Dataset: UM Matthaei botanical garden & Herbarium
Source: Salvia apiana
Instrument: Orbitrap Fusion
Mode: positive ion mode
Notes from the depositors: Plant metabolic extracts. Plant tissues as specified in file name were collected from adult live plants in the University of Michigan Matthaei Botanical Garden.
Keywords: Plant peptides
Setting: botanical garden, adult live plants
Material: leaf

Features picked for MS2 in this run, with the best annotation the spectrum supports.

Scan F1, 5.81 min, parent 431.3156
big peaks [>33%]: 271.2054 [C19H27O+],289.2160 [C19H29O2+] | mid-size peaks [8-33%]: 85.0653,253.1949 [C19H25+] | small peaks [<8%]: 431.3147 [precursor]
Which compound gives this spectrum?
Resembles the [M+H]+ spectrum of Chlorogenin (CC1CCC2(OC1)OC1CC3C4CC(O)C5CC(O)CCC5(C)C4CCC3(C)C1C2C, m/z 433.3312); the precursor differs by -H2. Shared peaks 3, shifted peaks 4. Ion C27H43O4+, neutral C27H42O4. Likely change: two fewer hydrogens (one more ring or double bond). The scaffold is a hypothesis.

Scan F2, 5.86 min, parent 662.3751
big peaks [>33%]: 85.0289 [C4H5O2+],109.1014 [C8H13+],145.0496 [C6H9O4+],257.2263 [C19H29+],275.2366 [C19H31O+],285.2211 [C20H29O+],303.2314 [C20H31O2+] | mid-size peaks [8-33%]: 95.0859 [C7H11+],127.0389 [C6H7O3+],465.2849 [C26H41O7+]
Identity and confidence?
C32H56NO13+; most likely C32H52O13 as [M+NH4]+. No structure assigned.

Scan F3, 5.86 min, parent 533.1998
big peaks [>33%]: 489.2096 [C24H34NaO9+ (CO2 lost)],533.1988 [precursor] | mid-size peaks [8-33%]: 285.1456 [C16H22NaO3+],447.1980 [C22H32NaO8+ (C3H2O3 lost)],459.1996 [C23H32NaO8+ (C2H2O3 lost)] | small peaks [<8%]: 137.8587,289.0531 [C9H14NaO9+],376.0043,433.0357,503.1866 [C24H32NaO10+ (CH2O lost)]
Identity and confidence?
C25H34NaO11+; most likely C25H34O11 as [M+Na]+. No structure assigned.

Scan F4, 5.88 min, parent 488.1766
big peaks [>33%]: 85.0289 [C4H5O2+],97.0288 [C5H5O2+],105.0186 [C3H5O4+],127.0391 [C6H7O3+],145.0495 [C6H9O4+] | mid-size peaks [8-33%]: 87.0082 [C3H3O3+],109.0287 [C6H5O2+],139.0389 [C7H7O3+],159.0286 [C6H7O5+],231.0498 [C9H11O7+]
What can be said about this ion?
C21H30NO12+; most likely C21H26O12 as [M+NH4]+. No structure assigned.

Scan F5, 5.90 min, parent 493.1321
big peaks [>33%]: 355.0999 [C14H20NaO9+],373.1104 [C14H22NaO10+],493.1317 [precursor] | mid-size peaks [8-33%]: 271.0424 [C9H12NaO8+],311.1104 [C13H20NaO7+],329.1206 [C13H22NaO8+],449.1424 [C20H26NaO10+ (CO2 lost)] | small peaks [<8%]: 163.0387,405.1520 [C19H26NaO8+ (C2O4 lost)]
Identity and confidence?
C21H26NaO12+; most likely C21H26O12 as [M+Na]+. No structure assigned.
Candidates for C21H26O12 [M+Na]+, with the chance of each: CC(=CCOC(=O)c1ccccc1O)COC1OC(COC(=O)CC(=O)O)C(O)C(O)C1O (in silico) (10%); something else (90%)

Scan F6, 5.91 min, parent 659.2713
big peaks [>33%]: 285.1231 [C16H17N2O3+],303.1336 [C16H19N2O4+] | mid-size peaks [8-33%]: 204.0654 [C11H10NO3+],325.1182 [C18H17N2O4+] | small peaks [<8%]: 166.0864 [C9H12NO2+],243.1130 [C14H15N2O2+],301.1197 [C16H17N2O4+],357.1429,577.7507,641.2562
Identity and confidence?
C35H39N4O9+; most likely C35H38N4O9 as [M+H]+. No structure assigned.
Candidates for C35H38N4O9 [M+H]+, with the chance of each: COC(=O)C1C(=O)c2c([nH]c(Cc3[nH]c(C=O)c(C)c3CCO)c2C)C1c1[nH]c(C=C2NC(=O)C(C3CO3)=C2C)c(C)c1CCC(=O)O (in silico) (20%); something else (80%)

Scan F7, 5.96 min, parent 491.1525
big peaks [>33%]: 447.1614 [C21H28NaO9+ (CO2 lost)],491.1523 [precursor] | mid-size peaks [8-33%]: 91.0547 [C7H7+],105.0338 [C7H5O+],287.0369 [C9H12NaO9+],405.1516 [C19H26NaO8+ (C3H2O3 lost)] | small peaks [<8%]: 66.0762,243.0983 [C13H16NaO3+],401.1652
Best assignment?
C22H28NaO11+; most likely C22H28O11 as [M+Na]+. No structure assigned.

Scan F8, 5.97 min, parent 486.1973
big peaks [>33%]: 105.0338 [C7H5O+],203.1066 [C13H15O2+] | mid-size peaks [8-33%]: 81.0705 [C6H9+] | small peaks [<8%]: 127.0395 [C6H7O3+]
What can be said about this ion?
C22H32NO11+; most likely C22H28O11 as [M+NH4]+. No structure assigned.

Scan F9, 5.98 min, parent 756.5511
big peaks [>33%]: 184.0732 [C5H15NO4P+] | mid-size peaks [8-33%]: 293.2835 [C20H37O+],311.2941 [C20H39O2+],756.5526 [precursor] | small peaks [<8%]: 109.1013 [C8H13+],123.1174,137.1331,151.1489,275.2731 [C20H35+]
Identity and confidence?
Fragments are those of a phosphatidylcholine. Mass fits PC 34:3, C42H78NO8P, as [M+H]+.

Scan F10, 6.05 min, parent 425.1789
big peaks [>33%]: 287.0371 [C9H12NaO9+],289.0528 [C9H14NaO9+],425.1777 [precursor] | mid-size peaks [8-33%]: 243.0471 [C8H12NaO7+],245.0628 [C8H14NaO7+] | small peaks [<8%]: 59.0500 [C3H7O+],93.0034,113.0046,336.6775,381.1888 [C18H30NaO7+ (CO2 lost)]
Best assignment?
C19H30NaO9+; most likely C19H30O9 as [M+Na]+. No structure assigned.
Candidates for C19H30O9 [M+Na]+, with the chance of each: C=CC(C)(CCC=C(C)C)OC1OC(COC(=O)CC(=O)O)C(O)C(O)C1O (49%); CC(C)=CCCC(C)=CCOC1OC(COC(=O)CC(=O)O)C(O)C(O)C1O (18%); something else (33%)

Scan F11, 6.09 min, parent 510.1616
big peaks [>33%]: 91.0547 [C7H7+] | mid-size peaks [8-33%]: 85.0289 [C4H5O2+],97.0288 [C5H5O2+],105.0186 [C3H5O4+],127.0391 [C6H7O3+],145.0495 [C6H9O4+] | small peaks [<8%]: 109.0287 [C6H5O2+],159.0288 [C6H7O5+],167.0339,231.0497
Which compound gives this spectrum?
C23H28NO12+; most likely C23H24O12 as [M+NH4]+. No structure assigned.

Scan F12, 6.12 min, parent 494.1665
big peaks [>33%]: 91.0547 [C7H7+] | mid-size peaks [8-33%]: 85.0288 [C4H5O2+],105.0187 [C3H5O4+],107.0492 [C7H7O+],127.0389 [C6H7O3+] | small peaks [<8%]: 123.0629,131.8672,145.0497 [C6H9O4+],153.0182 [C7H5O4+],184.8884
What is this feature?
C23H28NO11+; most likely C23H24O11 as [M+NH4]+. No structure assigned.

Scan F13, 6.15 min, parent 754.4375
big peaks [>33%]: 205.1587 [C14H21O+],407.3307 [C29H43O+],453.3358 [C30H45O3+] | mid-size peaks [8-33%]: 85.0289 [C4H5O2+],127.0390 [C6H7O3+],177.1636 [C13H21+],187.1476 [C14H19+],203.1798 [C15H23+],435.3256 [C30H43O2+],443.3509 [C29H47O3+]
Identity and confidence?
C39H64NO13+; most likely C39H60O13 as [M+NH4]+. No structure assigned.

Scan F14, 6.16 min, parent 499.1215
big peaks [>33%]: 455.1310 [C22H24NaO9+ (CO2 lost)],499.1208 [precursor] | mid-size peaks [8-33%]: 227.0526 [C8H12NaO6+],251.0669 [C14H12NaO3+],271.0420 [C9H12NaO8+],413.1215 [C20H22NaO8+ (C3H2O3 lost)] | small peaks [<8%]: 107.0494 [C7H7O+],129.0313 [C7H6NaO+],377.0840 [C16H18NaO9+],455.1953
What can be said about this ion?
C23H24NaO11+; most likely C23H24O11 as [M+Na]+. No structure assigned.
Candidates for C23H24O11 [M+Na]+, with the chance of each: O=C(O)CC(=O)OCC1OC(Oc2ccccc2COC(=O)c2ccccc2)C(O)C(O)C1O (in silico) (20%); something else (80%)

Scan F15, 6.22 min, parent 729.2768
big peaks [>33%]: 204.0655 [C11H10NO3+],269.1280 [C16H17N2O2+],287.1386 [C16H19N2O3+],411.1180 [C21H19N2O7+],458.1715 [C26H24N3O5+],611.2502,697.2516 [C37H37N4O10+ (CH4O lost)] | mid-size peaks [8-33%]: 339.1348 [C19H19N2O4+],593.2399,653.2604 [C36H37N4O8+ (C2H4O3 lost)]
Best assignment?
Formula C38H40N4O11, ion [M+H]+. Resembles Sao-PxB (C=CC1=C(C)C(=Cc2[nH]c(C3c4[nH]c(Cc5[nH]c(C=O)c(C)c5CCOC(=O)CC(=O)O)c(C)c4C(=O)C3C(=O)OC)c(CCC(=O)O)c2C)NC1=O) but not peak for peak; possibly an isomer.

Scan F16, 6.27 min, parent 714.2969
big peaks [>33%]: 97.0288 [C5H5O2+],149.0961 [C10H13O+] | mid-size peaks [8-33%]: 81.0706 [C6H9+],115.0392 [C5H7O3+],167.1068 [C10H15O2+],217.1226 [C14H17O2+],245.1172 [C15H17O3+],263.1277 [C15H19O4+],281.1390 [C15H21O5+],299.1491 [C15H23O6+]
What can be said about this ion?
C33H48NO16+; most likely C33H44O16 as [M+NH4]+. No structure assigned.

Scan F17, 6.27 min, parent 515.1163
big peaks [>33%]: 407.0581 [C16H16NaO11+] | mid-size peaks [8-33%]: 363.0682 [C15H16NaO9+],515.1159 [precursor] | small peaks [<8%]: 159.0052 [C7H4NaO3+],321.0576,471.1258
What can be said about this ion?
C23H24NaO12+; most likely C23H24O12 as [M+Na]+. No structure assigned.

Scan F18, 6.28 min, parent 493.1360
big peaks [>33%]: 85.0289 [C4H5O2+],91.0547 [C7H7+],127.0391 [C6H7O3+],163.0389 [C9H7O3+],285.0756 [C16H13O5+] | mid-size peaks [8-33%]: 97.0288 [C5H5O2+],105.0186 [C3H5O4+],145.0495 [C6H9O4+],159.0289 [C6H7O5+],313.0707 [C17H13O6+]
What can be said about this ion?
Composition C23H25O12+; not identified further.

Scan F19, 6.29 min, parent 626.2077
big peaks [>33%]: 97.0288 [C5H5O2+] | mid-size peaks [8-33%]: 121.0285 [C7H5O2+],217.0496 [C12H9O4+],253.0707 [C12H13O6+] | small peaks [<8%]: 109.0288,127.0390 [C6H7O3+],129.0545,151.0394,235.0600 [C12H11O5+],483.1139 [C21H23O13+]
Best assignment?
C28H36NO15+; most likely C28H32O15 as [M+NH4]+. No structure assigned.
Candidates for C28H32O15 [M+NH4]+, with the chance of each: O=C(O)CC(=O)OCC1OC(OCc2ccccc2)C(OC2OCC(O)(COC(=O)c3ccc(O)cc3)C2O)C(O)C1O (in silico) (15%); something else (85%)

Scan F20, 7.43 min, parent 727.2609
big peaks [>33%]: 456.1551 [C26H22N3O5+],488.1811 [C27H26N3O6+],623.2492,683.2713 [C37H39N4O9+ (CO2 lost)] | mid-size peaks [8-33%]: 148.0757 [C9H10NO+],438.1448 [C26H20N3O4+],470.1723 [C27H24N3O5+],476.1809 [C26H26N3O6+],591.2233,727.2612 [precursor]
Identity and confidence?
C38H39N4O11+; most likely C38H38N4O11 as [M+H]+. No structure assigned.
Candidates for C38H38N4O11 [M+H]+, with the chance of each: C#CC1=C(C)C(=CC2=NC(=C3c4[nH]c(Cc5[nH]c(C=O)c(C)c5CCOC(=O)CC(=O)O)c(C)c4C(=O)C3C(=O)OC)C(CCC(=O)O)C2C)NC1=O (in silico) (18%); something else (82%)

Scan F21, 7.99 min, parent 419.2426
big peaks [>33%]: 299.1640 [C19H23O3+],317.1745 [C19H25O4+],373.2370 [C23H33O4+ (CH2O2 lost)] | mid-size peaks [8-33%]: 109.1015 [C8H13+],229.0858 [C14H13O3+],247.0964 [C14H15O4+],271.1689 [C18H23O2+],281.1534,289.1795 [C18H25O3+],419.2420 [precursor]
Which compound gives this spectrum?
Composition C24H35O6+; not identified further.
